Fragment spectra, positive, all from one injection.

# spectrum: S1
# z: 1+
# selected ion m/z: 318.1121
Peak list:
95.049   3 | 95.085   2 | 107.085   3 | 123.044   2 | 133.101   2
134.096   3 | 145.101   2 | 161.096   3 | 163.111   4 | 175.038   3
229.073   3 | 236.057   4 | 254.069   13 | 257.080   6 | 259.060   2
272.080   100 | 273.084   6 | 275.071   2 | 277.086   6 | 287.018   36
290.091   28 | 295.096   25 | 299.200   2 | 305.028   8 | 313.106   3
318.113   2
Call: Not annotated. Observed at 4.8 min.

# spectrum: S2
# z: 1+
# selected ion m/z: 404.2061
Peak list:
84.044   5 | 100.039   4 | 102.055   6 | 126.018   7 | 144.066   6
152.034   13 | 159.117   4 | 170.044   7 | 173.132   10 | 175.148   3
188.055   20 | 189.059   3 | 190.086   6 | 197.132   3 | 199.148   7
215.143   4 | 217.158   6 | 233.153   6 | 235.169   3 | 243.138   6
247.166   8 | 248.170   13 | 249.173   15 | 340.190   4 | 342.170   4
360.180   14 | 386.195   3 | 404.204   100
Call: C22H30NO6+; most likely C22H29NO6 as [M+H]+. No structure assigned. (p = 0.80). Observed at 4.8 min.

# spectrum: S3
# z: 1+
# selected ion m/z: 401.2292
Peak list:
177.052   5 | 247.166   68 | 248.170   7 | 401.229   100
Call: C22H34NaO5+; most likely C22H34O5 as [M+Na]+. No structure assigned. (p = 1.00). Observed at 4.8 min.
Possible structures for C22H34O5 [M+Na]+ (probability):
  Tricycloalternarene 7b, COC1CCC2=C(CC3C(C(C)CCC(O)C(C)(C)O)=CCC3(C)O2)C1=O 0.09
  Tricycloalternarene 7a, COC1CCC(=O)C2=C1OC1(C)CC=C(C(C)CCC(O)C(C)(C)O)C1C2 0.07
  other 0.84

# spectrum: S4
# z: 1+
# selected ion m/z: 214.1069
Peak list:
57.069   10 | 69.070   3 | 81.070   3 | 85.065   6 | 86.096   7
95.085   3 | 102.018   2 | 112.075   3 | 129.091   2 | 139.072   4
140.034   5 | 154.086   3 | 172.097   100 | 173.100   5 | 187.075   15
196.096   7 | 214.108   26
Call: The ion is C10H16NO4+. May be an in-source fragment. (p = 1.00). Observed at 4.8 min.

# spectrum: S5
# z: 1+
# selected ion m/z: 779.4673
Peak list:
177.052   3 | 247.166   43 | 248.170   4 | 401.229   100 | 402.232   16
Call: No confident match or formula. Observed at 4.8 min.

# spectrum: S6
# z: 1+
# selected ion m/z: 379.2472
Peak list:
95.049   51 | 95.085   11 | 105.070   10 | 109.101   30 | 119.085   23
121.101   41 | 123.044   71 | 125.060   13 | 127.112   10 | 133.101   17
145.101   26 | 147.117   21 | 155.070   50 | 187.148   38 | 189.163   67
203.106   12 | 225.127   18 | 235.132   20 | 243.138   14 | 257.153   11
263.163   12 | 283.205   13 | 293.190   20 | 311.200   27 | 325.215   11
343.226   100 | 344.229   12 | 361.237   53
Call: The ion is C22H35O5+. Class: Prenol lipids. (p = 1.00). Observed at 4.8 min.

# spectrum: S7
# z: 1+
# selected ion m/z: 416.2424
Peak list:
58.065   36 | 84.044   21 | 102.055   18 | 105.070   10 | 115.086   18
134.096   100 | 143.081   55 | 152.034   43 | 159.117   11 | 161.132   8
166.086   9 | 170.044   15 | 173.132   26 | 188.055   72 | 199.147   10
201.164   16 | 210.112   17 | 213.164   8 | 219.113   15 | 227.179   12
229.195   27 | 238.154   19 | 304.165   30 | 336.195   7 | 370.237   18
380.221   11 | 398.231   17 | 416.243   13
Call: C24H34NO5+; most likely C24H33NO5 as [M+H]+. No structure assigned. (p = 0.92). Observed at 4.8 min.

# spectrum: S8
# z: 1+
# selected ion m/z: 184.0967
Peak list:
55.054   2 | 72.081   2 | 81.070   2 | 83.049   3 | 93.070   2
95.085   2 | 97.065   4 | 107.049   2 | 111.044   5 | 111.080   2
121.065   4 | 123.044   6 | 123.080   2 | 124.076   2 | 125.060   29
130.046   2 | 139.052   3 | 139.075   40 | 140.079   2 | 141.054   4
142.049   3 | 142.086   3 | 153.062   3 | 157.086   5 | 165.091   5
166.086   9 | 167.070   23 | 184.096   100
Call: C9H14NO3+; most likely C9H13NO3 as [M+H]+. No structure assigned. (p = 0.90). Observed at 4.8 min.
Possible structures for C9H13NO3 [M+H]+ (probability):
  3-Aipta, CC(=O)C1=C(O)C(C(C)C)NC1=O 0.15
  other 0.85

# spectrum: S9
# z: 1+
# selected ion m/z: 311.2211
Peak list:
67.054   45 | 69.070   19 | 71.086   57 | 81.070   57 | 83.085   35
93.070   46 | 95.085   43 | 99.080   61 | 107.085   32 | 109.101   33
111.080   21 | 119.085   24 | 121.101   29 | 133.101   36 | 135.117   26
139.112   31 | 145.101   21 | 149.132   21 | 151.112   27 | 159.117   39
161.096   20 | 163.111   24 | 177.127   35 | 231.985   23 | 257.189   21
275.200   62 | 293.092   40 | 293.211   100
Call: The ion is C18H31O4+. (p = 1.00). Observed at 4.9 min.

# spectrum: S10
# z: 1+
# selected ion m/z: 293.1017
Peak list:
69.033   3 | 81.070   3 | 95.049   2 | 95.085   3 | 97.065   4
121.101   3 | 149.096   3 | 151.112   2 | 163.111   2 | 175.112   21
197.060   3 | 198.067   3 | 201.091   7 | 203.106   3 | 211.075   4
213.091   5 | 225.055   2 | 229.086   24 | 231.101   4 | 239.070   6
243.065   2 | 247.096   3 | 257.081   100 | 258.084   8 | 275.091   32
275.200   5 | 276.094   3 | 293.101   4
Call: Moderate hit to Altenuene, COc1cc(O)c2c(c1)C1=CC(O)C(O)CC1(C)OC2=O; C15H16O6 as [M+H]+. The formula is firmer than the structure. Observed at 4.9 min.

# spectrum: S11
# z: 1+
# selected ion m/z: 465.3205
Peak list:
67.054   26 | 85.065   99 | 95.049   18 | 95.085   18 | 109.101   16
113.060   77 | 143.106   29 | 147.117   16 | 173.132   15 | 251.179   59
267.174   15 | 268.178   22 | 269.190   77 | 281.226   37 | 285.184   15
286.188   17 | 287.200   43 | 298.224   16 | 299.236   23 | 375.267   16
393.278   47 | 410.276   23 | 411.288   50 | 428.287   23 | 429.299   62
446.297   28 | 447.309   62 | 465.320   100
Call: The ion is C27H45O6+. (p = 0.99). Observed at 4.9 min.

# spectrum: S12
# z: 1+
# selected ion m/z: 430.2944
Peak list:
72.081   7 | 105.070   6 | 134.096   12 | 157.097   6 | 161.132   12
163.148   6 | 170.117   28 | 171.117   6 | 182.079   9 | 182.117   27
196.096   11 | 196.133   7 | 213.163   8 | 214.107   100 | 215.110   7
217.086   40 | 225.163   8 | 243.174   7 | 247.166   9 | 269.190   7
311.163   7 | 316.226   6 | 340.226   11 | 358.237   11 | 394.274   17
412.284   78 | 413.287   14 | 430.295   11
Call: [M+H]+ of C26H39NO4; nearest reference CCC(C)c1c(O)c(C(=O)C2C3C(C)CC(C)CC3C=CC2C2(C)OC2C)c(O)n1C, or a close isomer. Observed at 5.0 min.

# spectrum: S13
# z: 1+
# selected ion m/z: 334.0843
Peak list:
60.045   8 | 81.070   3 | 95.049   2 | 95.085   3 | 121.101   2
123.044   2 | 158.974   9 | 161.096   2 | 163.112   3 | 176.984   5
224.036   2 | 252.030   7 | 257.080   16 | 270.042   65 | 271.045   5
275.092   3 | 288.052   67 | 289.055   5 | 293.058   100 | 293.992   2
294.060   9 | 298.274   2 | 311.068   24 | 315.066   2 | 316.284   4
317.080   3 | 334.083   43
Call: Unassigned. Observed at 5.0 min.

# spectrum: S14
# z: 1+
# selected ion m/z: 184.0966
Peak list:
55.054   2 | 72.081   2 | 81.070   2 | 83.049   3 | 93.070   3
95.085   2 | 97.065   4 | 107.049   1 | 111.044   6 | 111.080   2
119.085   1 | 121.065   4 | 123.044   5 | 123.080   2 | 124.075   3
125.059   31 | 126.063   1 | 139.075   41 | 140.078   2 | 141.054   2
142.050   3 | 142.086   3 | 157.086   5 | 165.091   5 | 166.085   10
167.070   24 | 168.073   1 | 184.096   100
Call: C9H14NO3+; most likely C9H13NO3 as [M+H]+. No structure assigned. (p = 0.91). Observed at 5.0 min.
Possible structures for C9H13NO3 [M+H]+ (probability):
  3-Aipta, CC(=O)C1=C(O)C(C(C)C)NC1=O 0.15
  other 0.85

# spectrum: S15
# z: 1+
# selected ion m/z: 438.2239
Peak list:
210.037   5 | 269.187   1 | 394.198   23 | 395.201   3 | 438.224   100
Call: C24H33NNaO5+; most likely C24H33NO5 as [M+Na]+. No structure assigned. (p = 0.96). Observed at 5.0 min.

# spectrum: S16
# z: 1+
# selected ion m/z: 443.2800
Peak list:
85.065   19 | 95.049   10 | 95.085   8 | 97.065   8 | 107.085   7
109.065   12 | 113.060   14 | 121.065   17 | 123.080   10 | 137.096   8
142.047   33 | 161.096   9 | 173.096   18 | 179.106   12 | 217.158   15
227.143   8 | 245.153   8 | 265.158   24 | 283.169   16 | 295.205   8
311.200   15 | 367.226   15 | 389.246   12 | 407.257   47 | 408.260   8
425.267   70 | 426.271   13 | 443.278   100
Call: The ion is C27H39O5+. (p = 1.00). Observed at 5.1 min.

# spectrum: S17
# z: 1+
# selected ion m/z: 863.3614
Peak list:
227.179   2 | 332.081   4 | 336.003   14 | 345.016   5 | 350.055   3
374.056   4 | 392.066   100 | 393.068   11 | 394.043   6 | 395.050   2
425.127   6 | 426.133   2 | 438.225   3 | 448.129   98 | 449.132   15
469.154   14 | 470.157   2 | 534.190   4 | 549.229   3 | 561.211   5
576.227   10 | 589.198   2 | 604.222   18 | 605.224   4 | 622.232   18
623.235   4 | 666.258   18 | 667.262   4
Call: No confident match or formula. Observed at 5.1 min.

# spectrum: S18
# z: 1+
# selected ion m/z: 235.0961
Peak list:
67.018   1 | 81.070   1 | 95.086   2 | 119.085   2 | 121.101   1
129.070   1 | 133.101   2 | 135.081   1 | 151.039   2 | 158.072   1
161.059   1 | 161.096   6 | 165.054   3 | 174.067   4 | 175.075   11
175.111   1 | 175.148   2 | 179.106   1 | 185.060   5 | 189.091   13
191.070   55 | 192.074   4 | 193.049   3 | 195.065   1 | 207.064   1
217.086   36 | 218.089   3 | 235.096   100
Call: C13H15O4+; most likely C13H14O4 as [M+H]+. No structure assigned. (p = 0.83). Observed at 5.1 min.

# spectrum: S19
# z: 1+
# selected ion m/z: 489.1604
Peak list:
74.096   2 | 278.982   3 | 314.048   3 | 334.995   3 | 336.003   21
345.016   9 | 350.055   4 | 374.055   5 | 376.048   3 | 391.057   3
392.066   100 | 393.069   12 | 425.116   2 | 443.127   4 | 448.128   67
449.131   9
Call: Unassigned. Observed at 5.1 min.

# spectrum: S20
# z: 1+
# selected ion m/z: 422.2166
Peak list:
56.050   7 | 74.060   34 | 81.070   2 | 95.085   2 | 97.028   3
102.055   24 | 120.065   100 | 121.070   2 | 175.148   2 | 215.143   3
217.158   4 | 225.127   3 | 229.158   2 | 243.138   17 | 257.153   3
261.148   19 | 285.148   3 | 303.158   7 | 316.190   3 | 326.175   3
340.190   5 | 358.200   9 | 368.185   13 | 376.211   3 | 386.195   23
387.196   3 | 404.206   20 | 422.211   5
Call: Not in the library, but it fragments like 3-hydroxynonanoyl threonine (CCCCCCC(O)CC(=O)NC(C(=O)O)C(C)O) offset by +146.0368 = +C9H6O2. (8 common, 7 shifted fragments) Formula C22H31NO7, [M+H]+. The scaffold is a hypothesis. Observed at 5.1 min.

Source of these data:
Species: Alternaria
Instrument: Q Exactive
Study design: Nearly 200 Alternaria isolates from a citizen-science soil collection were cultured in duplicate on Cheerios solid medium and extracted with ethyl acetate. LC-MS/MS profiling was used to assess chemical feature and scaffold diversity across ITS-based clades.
Extract: ethyl acetate
Material: fungal culture extract
Time: 3 weeks
Method: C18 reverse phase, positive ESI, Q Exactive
Project: Chemical and Genetic Fungal Diversity
